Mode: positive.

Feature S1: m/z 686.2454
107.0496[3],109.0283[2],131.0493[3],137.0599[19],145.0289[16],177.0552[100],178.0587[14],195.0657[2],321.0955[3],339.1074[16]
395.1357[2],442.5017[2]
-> Likely formula C34H36O14 ([M+NH4]+, ion C34H40NO14+). Elutes at 931 s.
Peaks: m/z 137.0599 C8H9O2+; m/z 145.0289 C9H5O2+; m/z 177.0552 C10H9O3+

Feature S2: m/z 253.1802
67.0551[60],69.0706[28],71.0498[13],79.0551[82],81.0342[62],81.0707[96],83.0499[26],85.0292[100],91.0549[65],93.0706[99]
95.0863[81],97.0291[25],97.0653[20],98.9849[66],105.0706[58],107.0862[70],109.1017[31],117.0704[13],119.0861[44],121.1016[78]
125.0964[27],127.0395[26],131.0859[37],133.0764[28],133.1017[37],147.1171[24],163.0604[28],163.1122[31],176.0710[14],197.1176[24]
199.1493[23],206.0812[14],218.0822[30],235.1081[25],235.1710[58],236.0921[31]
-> Precursor ion composition C15H25O3+; no structure assigned. Elutes at 935 s.
Peaks: m/z 67.0551 C5H7+; m/z 69.0706 C5H9+; m/z 71.0498 C4H7O+; m/z 79.0551 C6H7+; m/z 81.0342 C5H5O+; m/z 81.0707 C6H9+; m/z 83.0499 C5H7O+; m/z 85.0292 C4H5O2+; m/z 91.0549 C7H7+; m/z 93.0706 C7H9+; m/z 95.0863 C7H11+; m/z 97.0291 C5H5O2+; m/z 97.0653 C6H9O+; m/z 105.0706 C8H9+; m/z 107.0862 C8H11+; m/z 109.1017 C8H13+; m/z 117.0704 C9H9+; m/z 119.0861 C9H11+; m/z 121.1016 C9H13+; m/z 125.0964 C8H13O+; m/z 127.0395 C6H7O3+; m/z 131.0859 C10H11+; m/z 133.1017 C10H13+; m/z 147.1171 C11H15+; m/z 163.1122 C11H15O+; m/z 197.1176 C11H17O3+; m/z 199.1493 C15H19+; m/z 235.1710 C15H23O2+

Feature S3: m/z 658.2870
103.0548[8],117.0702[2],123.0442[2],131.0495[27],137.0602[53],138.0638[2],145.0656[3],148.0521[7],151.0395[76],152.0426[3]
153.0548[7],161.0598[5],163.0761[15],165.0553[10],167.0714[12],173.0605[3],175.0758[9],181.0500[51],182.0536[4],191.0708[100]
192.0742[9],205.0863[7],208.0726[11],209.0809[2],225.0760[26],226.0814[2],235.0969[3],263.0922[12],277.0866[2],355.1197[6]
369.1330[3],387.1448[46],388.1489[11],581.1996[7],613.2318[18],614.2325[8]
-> Likely formula C34H40O12 ([M+NH4]+, ion C34H44NO12+). Class: Furanoid lignans. Elutes at 936 s.
Peaks: m/z 103.0548 C8H7+; m/z 131.0495 C9H7O+; m/z 137.0602 C8H9O2+; m/z 151.0395 C8H7O3+; m/z 153.0548 C8H9O3+; m/z 161.0598 C10H9O2+; m/z 163.0761 C10H11O2+; m/z 165.0553 C9H9O3+; m/z 167.0714 C9H11O3+; m/z 175.0758 C11H11O2+; m/z 181.0500 C9H9O4+; m/z 191.0708 C11H11O3+; m/z 205.0863 C12H13O3+; m/z 225.0760 C11H13O5+; m/z 263.0922 C14H15O5+; m/z 355.1197 C20H19O6+; m/z 387.1448 C21H23O7+; m/z 613.2318 C32H37O12+

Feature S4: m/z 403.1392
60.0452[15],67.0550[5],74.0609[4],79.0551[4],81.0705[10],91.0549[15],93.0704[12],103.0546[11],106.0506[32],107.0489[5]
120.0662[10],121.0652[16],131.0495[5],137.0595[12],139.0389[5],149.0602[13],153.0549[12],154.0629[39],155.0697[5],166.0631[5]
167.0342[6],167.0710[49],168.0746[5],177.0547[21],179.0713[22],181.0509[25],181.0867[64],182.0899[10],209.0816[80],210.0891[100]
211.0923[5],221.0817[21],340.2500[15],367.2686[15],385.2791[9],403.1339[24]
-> Likely formula C21H22O8 ([M+H]+, ion C21H23O8+). Class: Organooxygen compounds. Elutes at 935 s.
Peaks: m/z 67.0550 C5H7+; m/z 79.0551 C6H7+; m/z 81.0705 C6H9+; m/z 91.0549 C7H7+; m/z 93.0704 C7H9+; m/z 103.0546 C8H7+; m/z 107.0489 C7H7O+; m/z 121.0652 C8H9O+; m/z 131.0495 C9H7O+; m/z 137.0595 C8H9O2+; m/z 139.0389 C7H7O3+; m/z 149.0602 C9H9O2+; m/z 153.0549 C8H9O3+; m/z 154.0629 C8H10O3+•; m/z 167.0342 C8H7O4+; m/z 167.0710 C9H11O3+; m/z 177.0547 C10H9O3+; m/z 179.0713 C10H11O3+; m/z 181.0509 C9H9O4+; m/z 181.0867 C10H13O3+; m/z 209.0816 C11H13O4+; m/z 210.0891 C11H14O4+•; m/z 221.0817 C12H13O4+

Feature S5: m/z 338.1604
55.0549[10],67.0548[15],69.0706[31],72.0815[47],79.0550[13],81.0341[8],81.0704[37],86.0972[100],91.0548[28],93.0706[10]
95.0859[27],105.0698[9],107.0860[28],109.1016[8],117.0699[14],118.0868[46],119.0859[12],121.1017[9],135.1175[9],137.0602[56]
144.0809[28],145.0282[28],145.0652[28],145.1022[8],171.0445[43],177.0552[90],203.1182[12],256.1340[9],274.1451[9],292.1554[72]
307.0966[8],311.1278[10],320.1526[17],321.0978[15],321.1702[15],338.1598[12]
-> Likely formula C17H23NO6 ([M+H]+, ion C17H24NO6+). Elutes at 933 s.
Peaks: m/z 55.0549 C4H7+; m/z 67.0548 C5H7+; m/z 69.0706 C5H9+; m/z 72.0815 C4H10N+; m/z 79.0550 C6H7+; m/z 81.0341 C5H5O+; m/z 81.0704 C6H9+; m/z 86.0972 C5H12N+; m/z 91.0548 C7H7+; m/z 93.0706 C7H9+; m/z 95.0859 C7H11+; m/z 105.0698 C8H9+; m/z 107.0860 C8H11+; m/z 109.1016 C8H13+; m/z 117.0699 C9H9+; m/z 118.0868 C5H12NO2+; m/z 119.0859 C9H11+; m/z 121.1017 C9H13+; m/z 135.1175 C10H15+; m/z 137.0602 C8H9O2+; m/z 144.0809 C10H10N+; m/z 145.0282 C9H5O2+; m/z 145.0652 C10H9O+; m/z 145.1022 C11H13+; m/z 171.0445 C11H7O2+; m/z 177.0552 C10H9O3+; m/z 256.1340 C16H18NO2+; m/z 274.1451 C16H20NO3+; m/z 292.1554 C16H22NO4+; m/z 338.1598 precursor

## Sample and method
Species: Cyrtopodium glutiniferum
Acquired on: Q Exactive Plus
Study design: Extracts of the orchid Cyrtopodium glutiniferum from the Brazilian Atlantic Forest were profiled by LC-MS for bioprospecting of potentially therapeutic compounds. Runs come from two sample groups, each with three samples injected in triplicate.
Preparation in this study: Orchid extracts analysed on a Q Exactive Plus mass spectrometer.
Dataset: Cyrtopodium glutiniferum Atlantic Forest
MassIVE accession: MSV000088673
